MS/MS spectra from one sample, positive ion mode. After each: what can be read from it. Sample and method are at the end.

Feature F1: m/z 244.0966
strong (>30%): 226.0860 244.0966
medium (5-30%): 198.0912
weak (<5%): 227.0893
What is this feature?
Likely formula C14H13NO3 ([M+H]+, ion C14H14NO3+). tR 1.0 min.
Possible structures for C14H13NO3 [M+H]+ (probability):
  Pyrenoline B, Cc1cc2cc3c(c(O)c2cn1)C(=O)CCC3O, p=0.10
  O=C1C=C2C=CC(O)CC23c2ccoc2CCN13, p=0.05
  not listed, p=0.85
Peaks:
  m/z 244.0966 C14H14NO3+ precursor
  m/z 226.0860 C14H12NO2+ (H2O lost)
  m/z 198.0912 C13H12NO+ (CH2O2 lost)

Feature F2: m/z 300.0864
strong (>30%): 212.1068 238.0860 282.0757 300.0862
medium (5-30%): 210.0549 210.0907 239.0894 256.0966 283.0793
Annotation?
Likely formula C16H13NO5 ([M+H]+, ion C16H14NO5+). tR 0.7 min.
Peaks:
  m/z 300.0862 C16H14NO5+ precursor
  m/z 282.0757 C16H12NO4+ (H2O lost)
  m/z 256.0966 C15H14NO3+ (CO2 lost)
  m/z 238.0860 C15H12NO2+ (CH2O3 lost)
  m/z 212.1068 C14H14NO+ (C2O4 lost)
  m/z 210.0907 C14H12NO+ (C2H2O4 lost)
  m/z 210.0549 C13H8NO2+ (C3H6O3 lost)

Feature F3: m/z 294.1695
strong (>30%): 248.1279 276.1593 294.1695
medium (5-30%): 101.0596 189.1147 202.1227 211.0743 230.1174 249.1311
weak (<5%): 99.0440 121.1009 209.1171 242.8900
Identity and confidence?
The ion is C16H24NO4+. tR 0.8 min.
Peaks:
  m/z 294.1695 C16H24NO4+ precursor
  m/z 276.1593 C16H22NO3+ (H2O lost)
  m/z 248.1279 C14H18NO3+ (C2H6O lost)
  m/z 230.1174 C14H16NO2+ (C2H8O2 lost)
  m/z 209.1171 C12H17O3+ (C4H7NO lost)
  m/z 202.1227 C13H16NO+ (C3H8O3 lost)
  m/z 121.1009 C9H13+
  m/z 101.0596 C5H9O2+
  m/z 99.0440 C5H7O2+

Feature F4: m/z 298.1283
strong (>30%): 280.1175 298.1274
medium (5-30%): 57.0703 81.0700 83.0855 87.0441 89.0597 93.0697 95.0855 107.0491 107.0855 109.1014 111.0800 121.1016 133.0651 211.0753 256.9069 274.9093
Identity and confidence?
The ion is C14H20NO6+. tR 0.4 min.
Peaks:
  m/z 298.1274 C14H20NO6+ precursor
  m/z 280.1175 C14H18NO5+ (H2O lost)
  m/z 133.0651 C9H9O+
  m/z 121.1016 C9H13+
  m/z 111.0800 C7H11O+
  m/z 109.1014 C8H13+
  m/z 107.0855 C8H11+
  m/z 107.0491 C7H7O+
  m/z 95.0855 C7H11+
  m/z 93.0697 C7H9+
  m/z 89.0597 C4H9O2+
  m/z 87.0441 C4H7O2+
  m/z 83.0855 C6H11+
  m/z 81.0700 C6H9+
  m/z 57.0703 C4H9+

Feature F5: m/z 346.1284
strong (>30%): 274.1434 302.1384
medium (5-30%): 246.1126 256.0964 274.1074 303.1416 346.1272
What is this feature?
The ion is C18H20NO6+. tR 0.9 min.
Peaks:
  m/z 346.1272 C18H20NO6+ precursor
  m/z 302.1384 C17H20NO4+ (CO2 lost)
  m/z 274.1434 C16H20NO3+ (C2O3 lost)
  m/z 274.1074 C15H16NO4+ (C3H4O2 lost)
  m/z 256.0964 C15H14NO3+ (C3H6O3 lost)
  m/z 246.1126 C14H16NO3+

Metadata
Mass spectrometer: Q Exactive
Run details: method: C18 positive ESI Q Exactive Plus; run type: standard
Title: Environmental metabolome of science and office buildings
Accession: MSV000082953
